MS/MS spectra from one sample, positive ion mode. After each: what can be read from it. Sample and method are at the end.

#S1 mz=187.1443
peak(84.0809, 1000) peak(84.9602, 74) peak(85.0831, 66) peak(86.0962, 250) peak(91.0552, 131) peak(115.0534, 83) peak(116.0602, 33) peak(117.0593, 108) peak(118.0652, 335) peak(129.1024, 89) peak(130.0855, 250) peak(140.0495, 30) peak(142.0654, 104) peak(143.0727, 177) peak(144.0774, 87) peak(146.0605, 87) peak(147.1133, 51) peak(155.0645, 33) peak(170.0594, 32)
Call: Ion formula C9H19N2O2+; adduct and structure open. tR 168 s.
Peak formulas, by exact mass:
- m/z 147.1133 C6H15N2O2+ loss of C3H4
- m/z 130.0855 C6H12NO2+ loss of C3H7N
- m/z 129.1024 C6H13N2O+ loss of C3H6O
- m/z 91.0552 C7H7+ loss of C2H12N2O2
- m/z 86.0962 C5H12N+ loss of C4H7NO2
- m/z 84.0809 C5H10N+ loss of C4H9NO2

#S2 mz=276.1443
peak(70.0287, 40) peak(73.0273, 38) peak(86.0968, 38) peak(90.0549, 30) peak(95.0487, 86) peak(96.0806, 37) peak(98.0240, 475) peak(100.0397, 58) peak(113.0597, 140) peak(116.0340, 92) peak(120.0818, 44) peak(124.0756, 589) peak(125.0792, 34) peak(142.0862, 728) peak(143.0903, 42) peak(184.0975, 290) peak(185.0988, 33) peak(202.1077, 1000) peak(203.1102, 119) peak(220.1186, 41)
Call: C12H22NO6+; most likely C12H21NO6 as [M+H]+. No structure assigned. tR 227 s.
Peak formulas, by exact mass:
- m/z 220.1186 C9H18NO5+ loss of C3H4O
- m/z 202.1077 C9H16NO4+ loss of C3H6O2
- m/z 184.0975 C9H14NO3+ loss of C3H8O3
- m/z 142.0862 C7H12NO2+ loss of C5H10O4
- m/z 124.0756 C7H10NO+ loss of C5H12O5
- m/z 116.0340 C4H6NO3+ loss of C8H16O3
- m/z 113.0597 C6H9O2+ loss of C6H13NO4
- m/z 100.0397 C4H6NO2+ loss of C8H16O4
- m/z 98.0240 C4H4NO2+ loss of C8H18O4
- m/z 95.0487 C6H7O+ loss of C6H15NO5
Chance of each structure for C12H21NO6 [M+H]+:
- CCC(=O)OCC(C)(C)C(O)C(=O)NCCC(=O)O (in silico) 0.20
- CCC(=O)OC(=O)CCNC(=O)C(O)C(C)(C)CO 0.05
- none of these 0.75

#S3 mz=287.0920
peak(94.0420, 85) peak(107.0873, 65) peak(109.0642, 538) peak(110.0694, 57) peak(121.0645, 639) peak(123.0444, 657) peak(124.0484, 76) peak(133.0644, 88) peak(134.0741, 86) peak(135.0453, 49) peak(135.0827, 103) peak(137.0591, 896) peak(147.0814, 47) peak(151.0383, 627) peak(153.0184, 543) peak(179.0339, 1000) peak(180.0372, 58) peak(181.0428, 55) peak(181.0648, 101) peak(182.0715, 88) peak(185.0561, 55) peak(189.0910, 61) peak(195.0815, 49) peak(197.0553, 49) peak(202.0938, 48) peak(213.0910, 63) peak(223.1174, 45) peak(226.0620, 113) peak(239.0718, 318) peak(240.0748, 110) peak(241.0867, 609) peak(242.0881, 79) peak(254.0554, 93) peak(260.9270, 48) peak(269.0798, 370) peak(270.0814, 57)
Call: C16H15O5+; most likely C16H14O5 as [M+H]+. No structure assigned. tR 330 s.
Peak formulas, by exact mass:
- m/z 269.0798 C16H13O4+ loss of H2O
- m/z 241.0867 C15H13O3+ loss of CH2O2
- m/z 226.0620 C14H10O3+•
- m/z 213.0910 C14H13O2+ loss of C2H2O3
- m/z 195.0815 C14H11O+ loss of C2H4O4
- m/z 189.0910 C12H13O2+ loss of C4H2O3
- m/z 181.0648 C13H9O+ loss of C3H6O4
- m/z 179.0339 C9H7O4+ loss of C7H8O
- m/z 153.0184 C7H5O4+ loss of C9H10O
- m/z 151.0383 C8H7O3+ loss of C8H8O2
- m/z 147.0814 C10H11O+ loss of C6H4O4
- m/z 137.0591 C8H9O2+ loss of C8H6O3
- m/z 133.0644 C9H9O+ loss of C7H6O4
- m/z 123.0444 C7H7O2+ loss of C9H8O3
- m/z 121.0645 C8H9O+ loss of C8H6O4
- m/z 109.0642 C7H9O+ loss of C9H6O4
Chance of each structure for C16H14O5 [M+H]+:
- 2,3-dihydrobiochanin A, COc1ccc(C2COc3cc(O)cc(O)c3C2=O)cc1 0.47
- none of these 0.53

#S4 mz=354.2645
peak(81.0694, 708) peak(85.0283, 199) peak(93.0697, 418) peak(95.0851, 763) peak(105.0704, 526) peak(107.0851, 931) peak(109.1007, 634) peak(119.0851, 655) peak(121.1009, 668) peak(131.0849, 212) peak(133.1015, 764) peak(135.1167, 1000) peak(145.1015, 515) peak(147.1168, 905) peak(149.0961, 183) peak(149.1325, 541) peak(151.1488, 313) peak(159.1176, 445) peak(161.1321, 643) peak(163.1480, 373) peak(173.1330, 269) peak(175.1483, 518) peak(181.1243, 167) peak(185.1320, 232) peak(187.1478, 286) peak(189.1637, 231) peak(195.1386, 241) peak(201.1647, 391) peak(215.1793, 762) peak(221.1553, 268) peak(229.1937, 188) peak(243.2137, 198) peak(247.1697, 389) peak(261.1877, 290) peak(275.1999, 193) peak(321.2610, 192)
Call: Level 3: related to the [M+NH4]+ ion of Deoxycholic acid, CC(CCC(=O)O)C1CCC2C3CCC4CC(O)CCC4(C)C3CC(O)C12C, with -C4H8 (-56.0626 Da). Formula C20H32O4, [M+NH4]+. The scaffold is a hypothesis. tR 339 s.
Peak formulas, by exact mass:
- m/z 275.1999 C18H27O2+ loss of C2H9NO2
- m/z 195.1386 C12H19O2+ loss of C8H17NO2
- m/z 189.1637 C14H21+ loss of C6H15NO4
- m/z 187.1478 C14H19+ loss of C6H17NO4
- m/z 175.1483 C13H19+ loss of C7H17NO4
- m/z 173.1330 C13H17+ loss of C7H19NO4
- m/z 163.1480 C12H19+ loss of C8H17NO4
- m/z 161.1321 C12H17+ loss of C8H19NO4
- m/z 159.1176 C12H15+ loss of C8H21NO4
- m/z 149.1325 C11H17+
- m/z 149.0961 C10H13O+
- m/z 147.1168 C11H15+
- m/z 145.1015 C11H13+
- m/z 135.1167 C10H15+
- m/z 133.1015 C10H13+
- m/z 131.0849 C10H11+
- m/z 121.1009 C9H13+
- m/z 119.0851 C9H11+
- m/z 109.1007 C8H13+
- m/z 107.0851 C8H11+
- m/z 105.0704 C8H9+
- m/z 95.0851 C7H11+
- m/z 93.0697 C7H9+
- m/z 81.0694 C6H9+

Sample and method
Organism: Acinonyx jubatus
Mass spectrometer: maXis
Method: C18 positive ESI maXis
Material: feces
Health: unhealthy
Treatment: original diet (Special Beef)
Dataset: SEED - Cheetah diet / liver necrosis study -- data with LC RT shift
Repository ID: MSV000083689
